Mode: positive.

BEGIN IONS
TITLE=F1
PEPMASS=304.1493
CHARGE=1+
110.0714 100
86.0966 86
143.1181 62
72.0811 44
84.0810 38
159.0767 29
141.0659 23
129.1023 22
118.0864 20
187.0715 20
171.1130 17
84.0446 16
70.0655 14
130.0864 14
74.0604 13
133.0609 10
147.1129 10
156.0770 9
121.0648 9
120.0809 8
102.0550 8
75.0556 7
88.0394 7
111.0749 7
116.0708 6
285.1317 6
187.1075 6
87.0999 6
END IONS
C12H22N3O6+; most likely C12H21N3O6 as [M+H]+. No structure assigned. Confidence 0.98. Elutes at 0.5 min.
Fragment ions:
- 70.0655 = C4H8N+
- 72.0811 = C4H10N+
- 74.0604 = C3H8NO+
- 75.0556 = C2H7N2O+
- 84.0446 = C4H6NO+
- 84.0810 = C5H10N+
- 86.0966 = C5H12N+
- 88.0394 = C3H6NO2+
- 102.0550 = C4H8NO2+
- 110.0714 = C5H8N3+
- 116.0708 = C5H10NO2+
- 118.0864 = C5H12NO2+
- 121.0648 = C8H9O+
- 133.0609 = C4H9N2O3+
- 141.0659 = C6H9N2O2+
- 143.1181 = C7H15N2O+
- 147.1129 = C6H15N2O2+
- 156.0770 = C6H10N3O2+
- 159.0767 = C6H11N2O3+
- 171.1130 = C8H15N2O2+
- 187.0715 = C7H11N2O4+
- 187.1075 = C8H15N2O3+

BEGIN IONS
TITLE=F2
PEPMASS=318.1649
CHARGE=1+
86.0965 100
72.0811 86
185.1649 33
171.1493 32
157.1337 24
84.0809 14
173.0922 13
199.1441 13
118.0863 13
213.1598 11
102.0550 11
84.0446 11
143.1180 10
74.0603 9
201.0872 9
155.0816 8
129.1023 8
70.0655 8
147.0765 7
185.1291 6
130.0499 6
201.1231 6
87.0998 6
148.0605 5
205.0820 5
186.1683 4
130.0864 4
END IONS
C13H24N3O6+; most likely C13H23N3O6 as [M+H]+. No structure assigned. Confidence 0.98. Elutes at 0.5 min.
Candidates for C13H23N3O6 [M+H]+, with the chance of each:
- Ala-Val-Glu, CC(N)C(=O)NC(C(=O)NC(CCC(=O)O)C(=O)O)C(C)C 9%
- Val-Ala-Glu, CC(NC(=O)C(N)C(C)C)C(=O)NC(CCC(=O)O)C(=O)O 7%
- Gly-Ile-Glu, CCC(C)C(NC(=O)CN)C(=O)NC(CCC(=O)O)C(=O)O 3%
- something else 81%
Fragment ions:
- 70.0655 = C4H8N+
- 72.0811 = C4H10N+
- 74.0603 = C3H8NO+
- 84.0446 = C4H6NO+
- 84.0809 = C5H10N+
- 86.0965 = C5H12N+
- 102.0550 = C4H8NO2+
- 118.0863 = C5H12NO2+
- 130.0499 = C5H8NO3+
- 143.1180 = C7H15N2O+
- 147.0765 = C5H11N2O3+
- 148.0605 = C5H10NO4+
- 155.0816 = C7H11N2O2+
- 157.1337 = C8H17N2O+
- 171.1493 = C9H19N2O+
- 173.0922 = C7H13N2O3+
- 185.1291 = C9H17N2O2+
- 185.1649 = C10H21N2O+
- 199.1441 = C10H19N2O2+
- 201.0872 = C8H13N2O4+
- 201.1231 = C9H17N2O3+
- 205.0820 = C7H13N2O5+
- 213.1598 = C11H21N2O2+

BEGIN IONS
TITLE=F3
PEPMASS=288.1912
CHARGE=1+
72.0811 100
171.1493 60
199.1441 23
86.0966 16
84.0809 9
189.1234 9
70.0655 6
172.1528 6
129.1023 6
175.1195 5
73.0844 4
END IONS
C13H26N3O4+; most likely C13H25N3O4 as [M+H]+. No structure assigned. Confidence 0.98. Elutes at 0.5 min.
Candidates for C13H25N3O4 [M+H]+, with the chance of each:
- Val-Val-Ala, CC(NC(=O)C(NC(=O)C(N)C(C)C)C(C)C)C(=O)O 27%
- Val-Ala-Val, CC(NC(=O)C(N)C(C)C)C(=O)NC(C(=O)O)C(C)C 7%
- something else 66%
Fragment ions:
- 70.0655 = C4H8N+
- 72.0811 = C4H10N+
- 84.0809 = C5H10N+
- 86.0966 = C5H12N+
- 171.1493 = C9H19N2O+
- 189.1234 = C8H17N2O3+ (C5H9NO lost)
- 199.1441 = C10H19N2O2+ (C3H7NO2 lost)

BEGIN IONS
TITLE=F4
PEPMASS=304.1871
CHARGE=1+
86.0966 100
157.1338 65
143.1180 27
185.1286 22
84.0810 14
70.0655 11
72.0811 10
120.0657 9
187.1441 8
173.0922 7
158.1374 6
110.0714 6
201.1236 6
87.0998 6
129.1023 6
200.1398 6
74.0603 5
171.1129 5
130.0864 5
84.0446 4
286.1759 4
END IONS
C13H26N3O5+; most likely C13H25N3O5 as [M+H]+. No structure assigned. Class: Polypeptides. Confidence 0.99. Elutes at 0.5 min.
Candidates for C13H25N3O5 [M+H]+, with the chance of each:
- Ile-Ala-Thr, CCC(C)C(N)C(=O)NC(C)C(=O)NC(C(=O)O)C(C)O 24%
- Leu-Ala-Thr, CC(C)CC(N)C(=O)NC(C)C(=O)NC(C(=O)O)C(C)O 6%
- something else 70%
Fragment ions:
- 70.0655 = C4H8N+
- 72.0811 = C4H10N+
- 74.0603 = C3H8NO+
- 84.0446 = C4H6NO+
- 84.0810 = C5H10N+
- 86.0966 = C5H12N+
- 110.0714 = C5H8N3+
- 143.1180 = C7H15N2O+
- 157.1338 = C8H17N2O+
- 171.1129 = C8H15N2O2+
- 173.0922 = C7H13N2O3+
- 185.1286 = C9H17N2O2+
- 187.1441 = C9H19N2O2+
- 200.1398 = C9H18N3O2+
- 201.1236 = C9H17N2O3+
- 286.1759 = C13H24N3O4+ (H2O lost)

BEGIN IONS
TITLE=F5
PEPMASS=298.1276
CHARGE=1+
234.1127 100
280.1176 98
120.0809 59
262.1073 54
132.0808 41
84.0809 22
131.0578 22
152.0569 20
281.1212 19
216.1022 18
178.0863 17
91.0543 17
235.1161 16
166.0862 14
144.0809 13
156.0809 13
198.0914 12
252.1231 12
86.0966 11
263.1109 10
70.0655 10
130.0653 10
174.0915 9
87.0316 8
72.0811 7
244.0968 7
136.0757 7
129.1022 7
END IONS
C14H20NO6+; most likely C14H19NO6 as [M+H]+. No structure assigned. Class: Carboxylic acids and derivatives. Confidence 0.96. Elutes at 0.5 min.
Candidates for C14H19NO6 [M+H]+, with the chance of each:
- O=C(O)C(Cc1ccccc1)NCC1(O)OCC(O)C1O 24%
- O=C(O)C(Cc1ccccc1)NCC(=O)C(O)C(O)CO 19%
- something else 57%
Fragment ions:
- 70.0655 = C4H8N+
- 72.0811 = C4H10N+
- 84.0809 = C5H10N+
- 86.0966 = C5H12N+
- 91.0543 = C7H7+
- 130.0653 = C9H8N+
- 132.0808 = C9H10N+
- 136.0757 = C8H10NO+
- 144.0809 = C10H10N+
- 156.0809 = C11H10N+
- 166.0862 = C9H12NO2+
- 174.0915 = C11H12NO+
- 178.0863 = C10H12NO2+
- 198.0914 = C13H12NO+
- 216.1022 = C13H14NO2+ (CH6O4 lost)
- 234.1127 = C13H16NO3+ (CH2O2 + H2O lost)
- 244.0968 = C14H14NO3+ (3 H2O lost)
- 252.1231 = C13H18NO4+ (CH2O2 lost)
- 262.1073 = C14H16NO4+ (2 H2O lost)
- 280.1176 = C14H18NO5+ (H2O lost)

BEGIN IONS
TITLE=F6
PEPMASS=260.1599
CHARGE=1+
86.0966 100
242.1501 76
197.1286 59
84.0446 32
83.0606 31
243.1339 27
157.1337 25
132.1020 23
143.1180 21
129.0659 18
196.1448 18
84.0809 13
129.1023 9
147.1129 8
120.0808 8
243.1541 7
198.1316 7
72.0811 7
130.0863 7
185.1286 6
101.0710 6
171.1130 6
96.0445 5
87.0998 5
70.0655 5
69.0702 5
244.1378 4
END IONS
C11H22N3O4+; most likely C11H21N3O4 as [M+H]+. No structure assigned. Class: Carboxylic acids and derivatives. Confidence 0.98. Elutes at 0.6 min.
Candidates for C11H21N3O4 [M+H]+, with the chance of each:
- Gln-Ile, CCC(C)C(NC(=O)C(N)CCC(N)=O)C(=O)O 10%
- Gln-Leu, CC(C)CC(NC(=O)C(N)CCC(N)=O)C(=O)O 6%
- something else 84%
Fragment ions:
- 69.0702 = C5H9+
- 70.0655 = C4H8N+
- 72.0811 = C4H10N+
- 83.0606 = C4H7N2+
- 84.0446 = C4H6NO+
- 84.0809 = C5H10N+
- 86.0966 = C5H12N+
- 96.0445 = C5H6NO+
- 101.0710 = C4H9N2O+
- 129.0659 = C5H9N2O2+
- 132.1020 = C6H14NO2+
- 143.1180 = C7H15N2O+
- 147.1129 = C6H15N2O2+
- 157.1337 = C8H17N2O+
- 171.1130 = C8H15N2O2+ (C3H7NO2 lost)
- 185.1286 = C9H17N2O2+ (C2H5NO2 lost)
- 196.1448 = C10H18N3O+ (CH2O2 + H2O lost)
- 197.1286 = C10H17N2O2+ (CH5NO2 lost)
- 242.1501 = C11H20N3O3+ (H2O lost)
- 243.1339 = C11H19N2O4+ (NH3 lost)

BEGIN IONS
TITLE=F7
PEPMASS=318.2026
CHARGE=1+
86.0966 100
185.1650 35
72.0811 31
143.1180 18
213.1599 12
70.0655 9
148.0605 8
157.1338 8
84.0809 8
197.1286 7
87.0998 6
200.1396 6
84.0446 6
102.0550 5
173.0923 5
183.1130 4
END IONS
C14H28N3O5+; most likely C14H27N3O5 as [M+H]+. No structure assigned. Confidence 0.95. Elutes at 0.6 min.
Fragment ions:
- 70.0655 = C4H8N+
- 72.0811 = C4H10N+
- 84.0446 = C4H6NO+
- 84.0809 = C5H10N+
- 86.0966 = C5H12N+
- 102.0550 = C4H8NO2+
- 143.1180 = C7H15N2O+
- 148.0605 = C5H10NO4+
- 157.1338 = C8H17N2O+
- 173.0923 = C7H13N2O3+
- 183.1130 = C9H15N2O2+
- 185.1650 = C10H21N2O+
- 197.1286 = C10H17N2O2+
- 200.1396 = C9H18N3O2+
- 213.1599 = C11H21N2O2+

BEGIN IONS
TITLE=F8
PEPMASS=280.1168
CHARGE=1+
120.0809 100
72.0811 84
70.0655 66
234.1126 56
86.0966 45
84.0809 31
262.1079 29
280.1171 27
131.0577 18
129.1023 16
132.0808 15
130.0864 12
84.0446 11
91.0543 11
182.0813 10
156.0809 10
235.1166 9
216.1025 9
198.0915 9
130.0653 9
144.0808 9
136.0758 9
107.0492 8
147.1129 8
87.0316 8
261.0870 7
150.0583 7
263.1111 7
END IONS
The ion is C14H18NO5+. Class: Carboxylic acids and derivatives. Confidence 0.99. Elutes at 0.6 min.
Fragment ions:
- 70.0655 = C4H8N+
- 72.0811 = C4H10N+
- 84.0446 = C4H6NO+
- 84.0809 = C5H10N+
- 86.0966 = C5H12N+
- 91.0543 = C7H7+
- 107.0492 = C7H7O+
- 130.0653 = C9H8N+
- 132.0808 = C9H10N+
- 136.0758 = C8H10NO+
- 144.0808 = C10H10N+
- 156.0809 = C11H10N+
- 182.0813 = C9H12NO3+ (C5H6O2 lost)
- 198.0915 = C13H12NO+ (CH6O4 lost)
- 216.1025 = C13H14NO2+ (CH2O2 + H2O lost)
- 234.1126 = C13H16NO3+ (CH2O2 lost)
- 262.1079 = C14H16NO4+ (H2O lost)
- 280.1171 = C14H18NO5+ (precursor)

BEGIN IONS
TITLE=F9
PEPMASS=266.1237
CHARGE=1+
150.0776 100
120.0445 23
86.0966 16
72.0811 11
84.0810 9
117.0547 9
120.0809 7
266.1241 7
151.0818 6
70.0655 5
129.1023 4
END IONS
C11H16N5O3+; most likely C11H15N5O3 as [M+H]+. No structure assigned. Class: Purine nucleosides. Confidence 0.96. Elutes at 0.6 min.
Fragment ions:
- 70.0655 = C4H8N+
- 72.0811 = C4H10N+
- 84.0810 = C5H10N+
- 86.0966 = C5H12N+
- 117.0547 = C5H9O3+
- 120.0445 = C7H6NO+
- 150.0776 = C6H8N5+
- 266.1241 = C11H16N5O3+ (precursor)

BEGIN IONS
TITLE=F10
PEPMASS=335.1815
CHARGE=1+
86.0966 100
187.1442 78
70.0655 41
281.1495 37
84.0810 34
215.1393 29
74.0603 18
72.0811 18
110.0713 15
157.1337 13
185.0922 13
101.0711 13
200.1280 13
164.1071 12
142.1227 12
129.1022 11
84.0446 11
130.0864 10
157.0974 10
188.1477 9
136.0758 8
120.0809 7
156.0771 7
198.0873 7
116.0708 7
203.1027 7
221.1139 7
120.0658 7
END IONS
Formula only (level 4): C14H26N2O7, [M+H]+. Elutes at 0.6 min.
Fragment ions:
- 70.0655 = C4H8N+
- 72.0811 = C4H10N+
- 74.0603 = C3H8NO+
- 84.0446 = C4H6NO+
- 84.0810 = C5H10N+
- 86.0966 = C5H12N+
- 101.0711 = C4H9N2O+
- 116.0708 = C5H10NO2+
- 136.0758 = C8H10NO+
- 142.1227 = C8H16NO+
- 157.0974 = C7H13N2O2+
- 157.1337 = C8H17N2O+
- 164.1071 = C10H14NO+
- 185.0922 = C8H13N2O3+
- 187.1442 = C9H19N2O2+
- 200.1280 = C10H18NO3+
- 203.1027 = C8H15N2O4+
- 215.1393 = C10H19N2O3+
- 221.1139 = C8H17N2O5+
- 281.1495 = C14H21N2O4+ (3 H2O lost)

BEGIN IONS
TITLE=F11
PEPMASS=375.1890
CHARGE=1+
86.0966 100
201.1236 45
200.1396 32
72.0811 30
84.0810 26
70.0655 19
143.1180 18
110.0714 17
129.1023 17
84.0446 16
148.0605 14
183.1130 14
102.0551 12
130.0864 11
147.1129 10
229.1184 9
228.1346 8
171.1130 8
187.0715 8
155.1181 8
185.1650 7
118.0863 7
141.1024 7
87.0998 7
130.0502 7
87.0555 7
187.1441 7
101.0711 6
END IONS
C15H27N4O7+; most likely C15H26N4O7 as [M+H]+. No structure assigned. Class: Polypeptides. Confidence 0.94. Elutes at 0.6 min.
Fragment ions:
- 70.0655 = C4H8N+
- 72.0811 = C4H10N+
- 84.0446 = C4H6NO+
- 84.0810 = C5H10N+
- 86.0966 = C5H12N+
- 87.0555 = C3H7N2O+
- 101.0711 = C4H9N2O+
- 102.0551 = C4H8NO2+
- 110.0714 = C5H8N3+
- 118.0863 = C5H12NO2+
- 130.0502 = C5H8NO3+
- 141.1024 = C7H13N2O+
- 143.1180 = C7H15N2O+
- 147.1129 = C6H15N2O2+
- 148.0605 = C5H10NO4+
- 155.1181 = C8H15N2O+
- 171.1130 = C8H15N2O2+
- 183.1130 = C9H15N2O2+
- 185.1650 = C10H21N2O+
- 187.0715 = C7H11N2O4+
- 187.1441 = C9H19N2O2+
- 200.1396 = C9H18N3O2+
- 201.1236 = C9H17N2O3+
- 228.1346 = C10H18N3O3+
- 229.1184 = C10H17N2O4+

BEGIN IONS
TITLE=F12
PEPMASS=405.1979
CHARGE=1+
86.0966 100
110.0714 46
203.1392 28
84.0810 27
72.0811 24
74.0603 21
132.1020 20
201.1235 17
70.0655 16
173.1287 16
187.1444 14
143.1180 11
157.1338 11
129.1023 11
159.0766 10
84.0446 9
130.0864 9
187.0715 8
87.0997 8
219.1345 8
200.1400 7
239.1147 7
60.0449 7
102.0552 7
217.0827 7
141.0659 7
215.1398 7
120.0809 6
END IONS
C16H29N4O8+; most likely C16H28N4O8 as [M+H]+. No structure assigned. Class: Polypeptides. Confidence 0.94. Elutes at 0.6 min.
Fragment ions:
- 60.0449 = C2H6NO+
- 70.0655 = C4H8N+
- 72.0811 = C4H10N+
- 74.0603 = C3H8NO+
- 84.0446 = C4H6NO+
- 84.0810 = C5H10N+
- 86.0966 = C5H12N+
- 102.0552 = C4H8NO2+
- 110.0714 = C5H8N3+
- 132.1020 = C6H14NO2+
- 141.0659 = C6H9N2O2+
- 143.1180 = C7H15N2O+
- 157.1338 = C8H17N2O+
- 159.0766 = C6H11N2O3+
- 173.1287 = C8H17N2O2+
- 187.0715 = C7H11N2O4+
- 187.1444 = C9H19N2O2+
- 200.1400 = C9H18N3O2+
- 201.1235 = C9H17N2O3+
- 203.1392 = C9H19N2O3+
- 215.1398 = C10H19N2O3+
- 217.0827 = C8H13N2O5+
- 219.1345 = C9H19N2O4+
- 239.1147 = C10H15N4O3+

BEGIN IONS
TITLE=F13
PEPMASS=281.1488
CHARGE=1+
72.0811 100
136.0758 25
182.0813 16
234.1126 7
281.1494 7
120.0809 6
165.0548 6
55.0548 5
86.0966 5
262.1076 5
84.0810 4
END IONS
Tentative: Val-Tyr (C14H20N2O4, [M+H]+), c1cc(O)ccc1CC(NC(=O)C(N)C(C)C)C(=O)O, or a close isomer. Belongs to Carboxylic acids and derivatives. Co-elutes with F10, which gives this ion as a fragment: possibly formed in the source. Elutes at 0.6 min.
Fragment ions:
- 55.0548 = C4H7+
- 72.0811 = C4H10N+
- 136.0758 = C8H10NO+
- 165.0548 = C9H9O3+
- 182.0813 = C9H12NO3+ (C5H9NO lost)
- 281.1494 = C14H21N2O4+ (precursor)

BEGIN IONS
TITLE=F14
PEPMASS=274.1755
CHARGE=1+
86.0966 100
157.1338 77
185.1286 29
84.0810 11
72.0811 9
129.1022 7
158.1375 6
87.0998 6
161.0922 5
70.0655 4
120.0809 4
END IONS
C12H24N3O4+; most likely C12H23N3O4 as [M+H]+. No structure assigned. Class: Polypeptides. Confidence 1.00. Elutes at 0.6 min.
Candidates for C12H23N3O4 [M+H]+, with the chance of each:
- Ile-Ala-Ala, CCC(C)C(N)C(=O)NC(C)C(=O)NC(C)C(=O)O 15%
- Leu-Ala-Ala, CC(C)CC(N)C(=O)NC(C)C(=O)NC(C)C(=O)O 11%
- something else 74%
Fragment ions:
- 70.0655 = C4H8N+
- 72.0811 = C4H10N+
- 84.0810 = C5H10N+
- 86.0966 = C5H12N+
- 157.1338 = C8H17N2O+
- 161.0922 = C6H13N2O3+
- 185.1286 = C9H17N2O2+ (C3H7NO2 lost)

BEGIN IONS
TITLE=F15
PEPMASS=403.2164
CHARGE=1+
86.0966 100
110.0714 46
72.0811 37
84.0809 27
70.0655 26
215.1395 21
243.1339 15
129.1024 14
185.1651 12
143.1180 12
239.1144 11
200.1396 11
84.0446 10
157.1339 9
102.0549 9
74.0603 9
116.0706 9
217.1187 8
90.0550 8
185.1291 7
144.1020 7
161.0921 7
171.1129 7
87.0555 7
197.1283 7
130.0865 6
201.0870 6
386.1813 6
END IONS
C17H31N4O7+; most likely C17H30N4O7 as [M+H]+. No structure assigned. Confidence 0.96. Elutes at 0.6 min.
Fragment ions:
- 70.0655 = C4H8N+
- 72.0811 = C4H10N+
- 74.0603 = C3H8NO+
- 84.0446 = C4H6NO+
- 84.0809 = C5H10N+
- 86.0966 = C5H12N+
- 87.0555 = C3H7N2O+
- 90.0550 = C3H8NO2+
- 102.0549 = C4H8NO2+
- 110.0714 = C5H8N3+
- 116.0706 = C5H10NO2+
- 143.1180 = C7H15N2O+
- 144.1020 = C7H14NO2+
- 157.1339 = C8H17N2O+
- 161.0921 = C6H13N2O3+
- 171.1129 = C8H15N2O2+
- 185.1291 = C9H17N2O2+
- 185.1651 = C10H21N2O+
- 197.1283 = C10H17N2O2+
- 200.1396 = C9H18N3O2+
- 201.0870 = C8H13N2O4+
- 215.1395 = C10H19N2O3+
- 217.1187 = C9H17N2O4+
- 239.1144 = C10H15N4O3+
- 243.1339 = C11H19N2O4+

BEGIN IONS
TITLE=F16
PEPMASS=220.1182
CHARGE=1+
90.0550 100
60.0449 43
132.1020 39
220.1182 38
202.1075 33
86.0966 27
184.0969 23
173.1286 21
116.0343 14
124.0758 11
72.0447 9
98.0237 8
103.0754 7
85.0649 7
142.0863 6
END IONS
Level 3: C9H17NO5 | [M+H]+ | pantothenic acid or isomer | CC(C)(CO)C(O)C(=O)NCCC(=O)O. (Organic oxygen compounds / Organooxygen compounds). Elutes at 0.6 min.
Fragment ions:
- 72.0447 = C3H6NO+
- 85.0649 = C5H9O+
- 86.0966 = C5H12N+
- 90.0550 = C3H8NO2+
- 98.0237 = C4H4NO2+
- 103.0754 = C5H11O2+
- 116.0343 = C4H6NO3+
- 124.0758 = C7H10NO+ (C2H8O4 lost)
- 142.0863 = C7H12NO2+ (C2H6O3 lost)
- 184.0969 = C9H14NO3+ (2 H2O lost)
- 202.1075 = C9H16NO4+ (H2O lost)
- 220.1182 = C9H18NO5+ (precursor)

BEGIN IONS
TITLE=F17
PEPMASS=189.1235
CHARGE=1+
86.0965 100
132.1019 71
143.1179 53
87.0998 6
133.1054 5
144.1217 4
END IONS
C8H17N2O3+; most likely C8H16N2O3 as [M+H]+. No structure assigned. Class: Carboxylic acids and derivatives. Confidence 0.97. Elutes at 0.6 min.
Candidates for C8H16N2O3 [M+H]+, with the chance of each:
- Gly-Ile, CCC(C)C(NC(=O)CN)C(=O)O 16%
- Gly-Leu, CC(C)CC(NC(=O)CN)C(=O)O 12%
- something else 72%
Fragment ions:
- 86.0965 = C5H12N+
- 132.1019 = C6H14NO2+ (C2H3NO lost)
- 143.1179 = C7H15N2O+ (CH2O2 lost)

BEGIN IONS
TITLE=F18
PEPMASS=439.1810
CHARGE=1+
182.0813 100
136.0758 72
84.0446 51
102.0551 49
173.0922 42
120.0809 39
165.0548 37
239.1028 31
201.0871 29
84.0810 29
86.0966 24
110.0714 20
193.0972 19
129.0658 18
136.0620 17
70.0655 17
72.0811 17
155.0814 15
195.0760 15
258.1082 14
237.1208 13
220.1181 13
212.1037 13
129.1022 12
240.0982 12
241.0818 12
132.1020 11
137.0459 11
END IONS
C19H27N4O8+; most likely C19H26N4O8 as [M+H]+. No structure assigned. Confidence 1.00. Elutes at 0.7 min.
Fragment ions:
- 70.0655 = C4H8N+
- 72.0811 = C4H10N+
- 84.0446 = C4H6NO+
- 84.0810 = C5H10N+
- 86.0966 = C5H12N+
- 102.0551 = C4H8NO2+
- 110.0714 = C5H8N3+
- 129.0658 = C5H9N2O2+
- 132.1020 = C6H14NO2+
- 136.0758 = C8H10NO+
- 137.0459 = C5H5N4O+
- 155.0814 = C7H11N2O2+
- 165.0548 = C9H9O3+
- 173.0922 = C7H13N2O3+
- 182.0813 = C9H12NO3+
- 193.0972 = C10H13N2O2+
- 195.0760 = C9H11N2O3+
- 201.0871 = C8H13N2O4+
- 212.1037 = C9H14N3O3+
- 220.1181 = C9H18NO5+
- 239.1028 = C11H15N2O4+
- 240.0982 = C10H14N3O4+
- 241.0818 = C10H13N2O5+
- 258.1082 = C10H16N3O5+

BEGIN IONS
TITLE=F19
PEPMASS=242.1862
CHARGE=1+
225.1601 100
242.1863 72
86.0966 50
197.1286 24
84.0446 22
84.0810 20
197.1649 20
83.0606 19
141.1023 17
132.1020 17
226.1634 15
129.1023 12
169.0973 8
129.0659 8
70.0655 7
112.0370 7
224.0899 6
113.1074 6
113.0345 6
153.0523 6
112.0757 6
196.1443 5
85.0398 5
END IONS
Best ion formula, uncertain: C12H24N3O2+. Confidence 0.69. Elutes at 0.7 min.
Candidates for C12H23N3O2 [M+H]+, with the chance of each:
- 3-(4-aminobutyl)-6-(2-methylpropyl)piperazine-2,5-dione, CC(C)CC1NC(=O)C(CCCCN)NC1=O 28%
- 3-(4-aminobutyl)-6-[(2S)-butan-2-yl]piperazine-2,5-dione, CCC(C)C1NC(=O)C(CCCCN)NC1=O (in silico) 4%
- something else 68%
Fragment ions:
- 70.0655 = C4H8N+
- 83.0606 = C4H7N2+
- 84.0446 = C4H6NO+
- 84.0810 = C5H10N+
- 85.0398 = C3H5N2O+
- 86.0966 = C5H12N+
- 112.0757 = C6H10NO+
- 113.0345 = C4H5N2O2+
- 113.1074 = C6H13N2+
- 129.0659 = C5H9N2O2+
- 132.1020 = C6H14NO2+
- 141.1023 = C7H13N2O+
- 169.0973 = C8H13N2O2+ (C4H11N lost)
- 196.1443 = C10H18N3O+ (C2H6O lost)
- 197.1286 = C10H17N2O2+ (C2H7N lost)
- 197.1649 = C11H21N2O+ (CH3NO lost)
- 225.1601 = C12H21N2O2+ (NH3 lost)
- 242.1863 = C12H24N3O2+ (precursor)

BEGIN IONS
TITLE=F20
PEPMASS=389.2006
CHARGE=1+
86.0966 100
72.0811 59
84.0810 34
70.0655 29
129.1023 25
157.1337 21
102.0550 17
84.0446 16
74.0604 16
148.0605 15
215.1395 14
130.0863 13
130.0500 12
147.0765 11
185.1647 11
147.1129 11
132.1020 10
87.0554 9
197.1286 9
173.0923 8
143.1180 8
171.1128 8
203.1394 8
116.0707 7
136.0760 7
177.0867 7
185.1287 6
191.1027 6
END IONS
C16H29N4O7+; most likely C16H28N4O7 as [M+H]+. No structure assigned. Confidence 0.91. Elutes at 0.7 min.
Candidates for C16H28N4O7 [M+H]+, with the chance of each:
- Gln-Glu-Ile, CCC(C)C(NC(=O)C(CCC(=O)O)NC(=O)C(N)CCC(N)=O)C(=O)O 6%
- Glu-Gln-Ile, CCC(C)C(NC(=O)C(CCC(N)=O)NC(=O)C(N)CCC(=O)O)C(=O)O 4%
- something else 90%
Fragment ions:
- 70.0655 = C4H8N+
- 72.0811 = C4H10N+
- 74.0604 = C3H8NO+
- 84.0446 = C4H6NO+
- 84.0810 = C5H10N+
- 86.0966 = C5H12N+
- 87.0554 = C3H7N2O+
- 102.0550 = C4H8NO2+
- 116.0707 = C5H10NO2+
- 130.0500 = C5H8NO3+
- 132.1020 = C6H14NO2+
- 136.0760 = C8H10NO+
- 143.1180 = C7H15N2O+
- 147.0765 = C5H11N2O3+
- 147.1129 = C6H15N2O2+
- 148.0605 = C5H10NO4+
- 157.1337 = C8H17N2O+
- 171.1128 = C8H15N2O2+
- 173.0923 = C7H13N2O3+
- 177.0867 = C6H13N2O4+
- 185.1287 = C9H17N2O2+
- 185.1647 = C10H21N2O+
- 191.1027 = C7H15N2O4+
- 197.1286 = C10H17N2O2+
- 203.1394 = C9H19N2O3+
- 215.1395 = C10H19N2O3+

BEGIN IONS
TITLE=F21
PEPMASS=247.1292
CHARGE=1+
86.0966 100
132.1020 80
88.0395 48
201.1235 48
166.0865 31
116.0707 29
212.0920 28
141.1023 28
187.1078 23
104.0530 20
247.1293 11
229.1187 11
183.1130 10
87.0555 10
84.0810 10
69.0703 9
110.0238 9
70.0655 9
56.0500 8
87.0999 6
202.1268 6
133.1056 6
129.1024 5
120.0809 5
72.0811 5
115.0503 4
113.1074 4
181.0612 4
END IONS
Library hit: aspartylleucine; C10H18N2O5; [M+H]+; CC(C)CC(NC(=O)C(N)CC(=O)O)C(=O)O. No standard was run, so an isomer is possible. Compound class: Organic acids and derivatives / Carboxylic acids and derivatives. Elutes at 0.7 min.
Fragment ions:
- 56.0500 = C3H6N+
- 69.0703 = C5H9+
- 70.0655 = C4H8N+
- 72.0811 = C4H10N+
- 84.0810 = C5H10N+
- 86.0966 = C5H12N+
- 87.0555 = C3H7N2O+
- 88.0395 = C3H6NO2+
- 110.0238 = C5H4NO2+
- 113.1074 = C6H13N2+
- 115.0503 = C4H7N2O2+
- 116.0707 = C5H10NO2+
- 132.1020 = C6H14NO2+
- 141.1023 = C7H13N2O+
- 166.0865 = C9H12NO2+ (CH7NO3 lost)
- 183.1130 = C9H15N2O2+ (CH2O2 + H2O lost)
- 187.1078 = C8H15N2O3+ (C2H4O2 lost)
- 201.1235 = C9H17N2O3+ (CH2O2 lost)
- 212.0920 = C10H14NO4+ (H2O + NH3 lost)
- 229.1187 = C10H17N2O4+ (H2O lost)
- 247.1293 = C10H19N2O5+ (precursor)

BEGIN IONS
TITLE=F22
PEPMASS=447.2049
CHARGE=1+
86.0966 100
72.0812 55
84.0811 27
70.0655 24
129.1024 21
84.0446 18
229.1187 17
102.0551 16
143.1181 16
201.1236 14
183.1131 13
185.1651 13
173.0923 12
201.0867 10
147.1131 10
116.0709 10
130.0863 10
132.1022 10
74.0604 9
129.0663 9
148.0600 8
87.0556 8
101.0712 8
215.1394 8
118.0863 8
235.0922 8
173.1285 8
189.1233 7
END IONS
C18H31N4O9+; most likely C18H30N4O9 as [M+H]+. No structure assigned. Confidence 0.91. Elutes at 0.7 min.
Fragment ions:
- 70.0655 = C4H8N+
- 72.0812 = C4H10N+
- 74.0604 = C3H8NO+
- 84.0446 = C4H6NO+
- 84.0811 = C5H10N+
- 86.0966 = C5H12N+
- 87.0556 = C3H7N2O+
- 101.0712 = C4H9N2O+
- 102.0551 = C4H8NO2+
- 116.0709 = C5H10NO2+
- 118.0863 = C5H12NO2+
- 129.0663 = C5H9N2O2+
- 132.1022 = C6H14NO2+
- 143.1181 = C7H15N2O+
- 147.1131 = C6H15N2O2+
- 148.0600 = C5H10NO4+
- 173.0923 = C7H13N2O3+
- 173.1285 = C8H17N2O2+
- 183.1131 = C9H15N2O2+
- 185.1651 = C10H21N2O+
- 189.1233 = C8H17N2O3+
- 201.0867 = C8H13N2O4+
- 201.1236 = C9H17N2O3+
- 215.1394 = C10H19N2O3+
- 229.1187 = C10H17N2O4+
- 235.0922 = C8H15N2O6+

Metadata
Organism: Mus musculus
MS platform: Q Exactive
Sample: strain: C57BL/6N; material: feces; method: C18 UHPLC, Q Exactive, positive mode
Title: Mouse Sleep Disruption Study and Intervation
Tags: Sleep Disruption
MassIVE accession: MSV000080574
